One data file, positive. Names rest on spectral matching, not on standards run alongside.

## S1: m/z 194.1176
- >25%: 194.117 [C11H16NO2+ (precursor)]
- 5-25%: 134.097 [C9H12N+ (C2H4O2 lost)], 148.112 [C10H14N+ (CH2O2 lost)], 162.091 [C10H12NO+ (CH4O lost)], 176.107 [C11H14NO+ (H2O lost)]
- <5%: 80.050 [C5H6N+ (C6H10O2 lost)], 91.055 [C7H7+ (C4H9NO2 lost)], 124.040 [C6H6NO2+ (C5H10 lost)], 135.064, 135.104, 148.076 [C9H10NO+ (C2H6O lost)], 163.059, 166.086 [C9H12NO2+ (C2H4 lost)], 176.070
Call: The ion is C11H16NO2+. Retention time: 142 s.

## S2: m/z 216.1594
- >25%: 98.060 [C5H8NO+ (C6H14O2 lost)], 113.060 [C6H9O2+ (C5H13NO lost)], 125.060, 134.081 [C5H12NO3+ (C6H10 lost)], 140.070, 156.102 [C8H14NO2+ (C3H8O lost)], 216.159 [C11H22NO3+ (precursor)]
- 5-25%: 83.086 [C6H11+ (C5H11NO3 lost)], 124.076, 139.073, 142.086 [C7H12NO2+ (C4H10O lost)], 166.086, 172.097 [C8H14NO3+ (C3H8 lost)], 184.097
Call: C11H22NO3+; most likely C11H21NO3 as [M+H]+. No structure assigned. Retention time: 143 s.

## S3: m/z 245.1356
- >25%: 151.072, 165.088 [C6H9N6+ (C2H8O3 lost)], 195.099 [C7H11N6O+ (CH6O2 lost)]
- 5-25%: 227.125 [C8H15N6O2+ (H2O lost)]
- <5%: 163.072 [C6H7N6+ (C2H10O3 lost)]
Call: C8H17N6O3+; most likely C8H16N6O3 as [M+H]+. No structure assigned. Retention time: 144 s.
Structure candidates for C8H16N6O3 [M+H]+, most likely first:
COCNc1nc(NCO)nc(NCOC)n1, p=30%
COCN(COC)c1nc(N)nc(NCO)n1, p=18%
none of these, p=52%

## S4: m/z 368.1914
- >25%: 117.055 [C5H9O3+], 128.071 [C6H10NO2+], 162.112 [C7H16NO3+], 190.107 [C8H16NO4+ (C7H14O5 lost)], 322.186 [C14H28NO7+ (CH2O2 lost)], 368.191 [C15H30NO9+ (precursor)]
- 5-25%: 100.076 [C5H10NO+], 102.092 [C5H12NO+], 144.102 [C7H14NO2+], 146.118 [C7H16NO2+], 160.097 [C7H14NO3+], 234.133 [C10H20NO5+ (C5H10O4 lost)], 278.160 [C12H24NO6+ (C3H6O3 lost)], 306.155 [C13H24NO7+ (C2H6O2 lost)]
Call: C15H30NO9+; most likely C15H29NO9 as [M+H]+. No structure assigned. Likely class: Carboxylic acids and derivatives. Retention time: 145 s.

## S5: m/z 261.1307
- >25%: 151.073, 261.131 [C10H22NaO6+ (precursor)]
- 5-25%: 163.073, 181.083
- <5%: 199.094 [C8H16NaO4+ (C2H6O2 lost)], 225.109
Call: C10H22NaO6+; most likely C10H22O6 as [M+Na]+. No structure assigned. Likely class: Organooxygen compounds. Another ion of the same compound would help confirm this. Retention time: 146 s.

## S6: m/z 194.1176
- >25%: 162.091 [C10H12NO+ (CH4O lost)], 194.118 [C11H16NO2+ (precursor)]
- 5-25%: 91.055 [C7H7+ (C4H9NO2 lost)], 134.096 [C9H12N+ (C2H4O2 lost)], 148.112 [C10H14N+ (CH2O2 lost)], 176.107 [C11H14NO+ (H2O lost)]
- <5%: 86.097 [C5H12N+ (C6H4O2 lost)], 120.081 [C8H10N+ (C3H6O2 lost)], 121.089, 124.040 [C6H6NO2+ (C5H10 lost)], 124.051, 148.075 [C9H10NO+ (C2H6O lost)], 153.102, 176.070
Call: The ion is C11H16NO2+. Retention time: 148 s.

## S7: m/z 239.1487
- >25%: 89.060 [C4H9O2+ (C6H14O4 lost)], 133.086 [C6H13O3+ (C4H10O3 lost)]
- 5-25%: 239.146
Call: The ion is C10H23O6+. Likely class: Organooxygen compounds. Retention time: 148 s.

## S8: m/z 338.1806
- >25%: 117.055 [C5H9O3+], 160.097 [C7H14NO3+ (C7H14O5 lost)], 204.123 [C9H18NO4+ (C5H10O4 lost)], 276.144 [C12H22NO6+ (C2H6O2 lost)], 278.160 [C12H24NO6+ (C2H4O2 lost)], 338.181 [C14H28NO8+ (precursor)]
- 5-25%: 82.066 [C5H8N+], 100.076 [C5H10NO+], 116.071 [C5H10NO2+], 142.086 [C7H12NO2+ (C7H16O6 lost)], 144.102 [C7H14NO2+ (C7H14O6 lost)], 190.107 [C8H16NO4+ (C6H12O4 lost)], 218.102 [C9H16NO5+ (C5H12O3 lost)], 262.129 [C11H20NO6+ (C3H8O2 lost)]
Call: The ion is C14H28NO8+. Likely class: Carboxylic acids and derivatives. Retention time: 153 s.

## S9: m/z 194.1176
- >25%: 162.091 [C10H12NO+ (CH4O lost)], 194.118 [C11H16NO2+ (precursor)]
- 5-25%: 91.055 [C7H7+ (C4H9NO2 lost)], 134.096 [C9H12N+ (C2H4O2 lost)], 176.107 [C11H14NO+ (H2O lost)]
- <5%: 120.081 [C8H10N+ (C3H6O2 lost)], 121.089, 124.039 [C6H6NO2+ (C5H10 lost)], 124.050, 135.104, 148.112 [C10H14N+ (CH2O2 lost)], 152.107 [C9H14NO+ (C2H2O lost)], 176.070, 177.113
Call: C11H16NO2+; most likely C11H15NO2 as [M+H]+. No structure assigned. Retention time: 154 s.

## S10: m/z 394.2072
- >25%: 394.208 [C17H32NO9+ (precursor)]
- 5-25%: 117.055 [C5H9O3+], 146.081 [C6H12NO3+], 160.097 [C7H14NO3+], 376.197 [C17H30NO8+ (H2O lost)]
- <5%: 82.066 [C5H8N+], 86.061 [C4H8NO+], 112.076 [C6H10NO+], 156.102 [C8H14NO2+], 172.097 [C8H14NO3+], 186.112 [C9H16NO3+], 202.107 [C9H16NO4+ (C8H16O5 lost)], 210.112 [C11H16NO3+ (C6H16O6 lost)], 304.175 [C14H26NO6+ (C3H6O3 lost)]
Call: Tentative composition C17H32NO9+. Another ion of the same compound would help confirm this. Retention time: 154 s.

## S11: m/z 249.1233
- >25%: 249.124 [C13H17N2O3+ (precursor)]
- 5-25%: 231.113 [C13H15N2O2+ (H2O lost)]
- <5%: 85.029 [C4H5O2+ (C9H12N2O lost)], 127.039 [C6H7O3+ (C7H10N2 lost)], 166.050 [C8H8NO3+ (C5H9N lost)], 188.094, 189.102 [C11H13N2O+ (C2H4O2 lost)], 203.082 [C11H11N2O2+ (C2H6O lost)], 203.118 [C12H15N2O+ (CH2O2 lost)], 205.133, 217.096, 221.094, 231.078, 231.149
Call: The ion is C13H17N2O3+. Retention time: 157 s.

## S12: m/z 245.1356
- >25%: 151.073, 165.088 [C6H9N6+ (C2H8O3 lost)], 195.099 [C7H11N6O+ (CH6O2 lost)]
- 5-25%: 227.125 [C8H15N6O2+ (H2O lost)]
Call: C8H17N6O3+; most likely C8H16N6O3 as [M+H]+. No structure assigned. Retention time: 162 s.
Structure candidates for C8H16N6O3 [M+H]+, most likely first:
COCNc1nc(NCO)nc(NCOC)n1, p=30%
COCN(COC)c1nc(N)nc(NCO)n1, p=18%
none of these, p=52%

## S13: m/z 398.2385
- >25%: 160.097 [C7H14NO3+], 398.239 [C17H36NO9+ (precursor)]
- 5-25%: 117.055 [C5H9O3+], 278.160 [C12H24NO6+ (C5H12O3 lost)], 304.175 [C14H26NO6+ (C3H10O3 lost)], 322.186 [C14H28NO7+ (C3H8O2 lost)], 380.228 [C17H34NO8+ (H2O lost)]
- <5%: 100.076 [C5H10NO+], 146.081 [C6H12NO3+], 172.097 [C8H14NO3+], 186.113 [C9H16NO3+], 204.123 [C9H18NO4+ (C8H18O5 lost)], 248.149 [C11H22NO5+ (C6H14O4 lost)], 308.207 [C14H30NO6+ (C3H6O3 lost)]
Call: Tentative composition C17H36NO9+. Likely class: Carboxylic acids and derivatives. Retention time: 162 s.

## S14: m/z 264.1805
- >25%: 102.092 [C5H12NO+ (C7H14O4 lost)], 264.181 [C12H26NO5+ (precursor)]
- 5-25%: 84.081 [C5H10N+ (C7H16O5 lost)]
- <5%: 86.097 [C5H12N+ (C7H14O5 lost)], 87.045 [C4H7O2+ (C8H19NO3 lost)], 97.065 [C6H9O+ (C6H17NO4 lost)], 111.044 [C6H7O2+ (C6H19NO3 lost)], 115.076 [C6H11O2+ (C6H15NO3 lost)], 126.055 [C6H8NO2+ (C6H18O3 lost)], 188.128 [C9H18NO3+ (C3H8O2 lost)], 232.118, 246.113, 246.171 [C12H24NO4+ (H2O lost)], 247.145
Call: The ion is C12H26NO5+. Retention time: 163 s.

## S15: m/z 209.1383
- >25%: 89.060 [C4H9O2+ (C5H12O3 lost)], 103.076 [C5H11O2+ (C4H10O3 lost)]
- 5-25%: 133.086 [C6H13O3+ (C3H8O2 lost)], 147.102 [C7H15O3+ (C2H6O2 lost)], 209.136 [C9H21O5+ (precursor)]
- <5%: 137.046
Call: The ion is C9H21O5+. Likely class: Organooxygen compounds. Retention time: 164 s.

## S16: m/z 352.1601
- >25%: 117.055 [C5H9O3+], 190.107 [C8H16NO4+ (C6H10O5 lost)], 218.102 [C9H16NO5+ (C5H10O4 lost)], 306.155 [C13H24NO7+ (CH2O2 lost)], 352.160 [C14H26NO9+ (precursor)]
- 5-25%: 100.076 [C5H10NO+], 128.071 [C6H10NO2+], 146.081 [C6H12NO3+], 174.113 [C8H16NO3+ (C6H10O6 lost)], 218.135, 234.133 [C10H20NO5+ (C4H6O4 lost)], 262.128 [C11H20NO6+ (C3H6O3 lost)], 278.160 [C12H24NO6+ (C2H2O3 lost)], 320.170
Call: The ion is C14H26NO9+. Retention time: 165 s.

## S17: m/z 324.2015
- >25%: 146.081 [C6H12NO3+ (C8H18O4 lost)], 324.202 [C14H30NO7+ (precursor)]
- 5-25%: 86.061 [C4H8NO+], 100.076 [C5H10NO+], 117.055 [C5H9O3+], 172.097 [C8H14NO3+ (C6H16O4 lost)], 190.107 [C8H16NO4+ (C6H14O3 lost)], 208.118 [C8H18NO5+ (C6H12O2 lost)]
- <5%: 82.066 [C5H8N+], 114.055 [C5H8NO2+], 118.087 [C5H12NO2+], 234.170 [C11H24NO4+ (C3H6O3 lost)], 248.149 [C11H22NO5+ (C3H8O2 lost)]
Call: Tentative composition C14H30NO7+. Retention time: 167 s.

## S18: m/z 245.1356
- >25%: 151.073, 165.088 [C6H9N6+ (C2H8O3 lost)], 195.099 [C7H11N6O+ (CH6O2 lost)]
- 5-25%: 227.125 [C8H15N6O2+ (H2O lost)]
Call: C8H17N6O3+; most likely C8H16N6O3 as [M+H]+. No structure assigned. Retention time: 168 s.
Structure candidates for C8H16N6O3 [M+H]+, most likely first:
COCNc1nc(NCO)nc(NCOC)n1, p=30%
COCN(COC)c1nc(N)nc(NCO)n1, p=18%
none of these, p=52%

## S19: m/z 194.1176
- >25%: 162.091 [C10H12NO+ (CH4O lost)], 194.118 [C11H16NO2+ (precursor)]
- 5-25%: 91.055 [C7H7+ (C4H9NO2 lost)], 134.097 [C9H12N+ (C2H4O2 lost)]
- <5%: 176.069, 176.107 [C11H14NO+ (H2O lost)]
Call: C11H16NO2+; most likely C11H15NO2 as [M+H]+. No structure assigned. Retention time: 168 s.

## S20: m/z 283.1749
- >25%: 89.060 [C4H9O2+ (C8H18O5 lost)], 133.086 [C6H13O3+ (C6H14O4 lost)]
- 5-25%: 177.112 [C8H17O4+ (C4H10O3 lost)]
Call: Hexaethylene glycol, C12H26O7, [M+H]+, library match (level 2). SMILES OCCOCCOCCOCCOCCOCCO. Retention time: 170 s.

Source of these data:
Source given for the study: environmental samples
Acquired on: Q Exactive
Study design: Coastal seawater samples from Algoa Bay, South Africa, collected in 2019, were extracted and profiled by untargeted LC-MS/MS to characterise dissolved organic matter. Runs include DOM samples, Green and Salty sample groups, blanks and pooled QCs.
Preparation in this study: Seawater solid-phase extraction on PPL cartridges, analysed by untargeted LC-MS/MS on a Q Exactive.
Extract: PPL solid-phase extraction
Material: coastal sea water DOM
Project: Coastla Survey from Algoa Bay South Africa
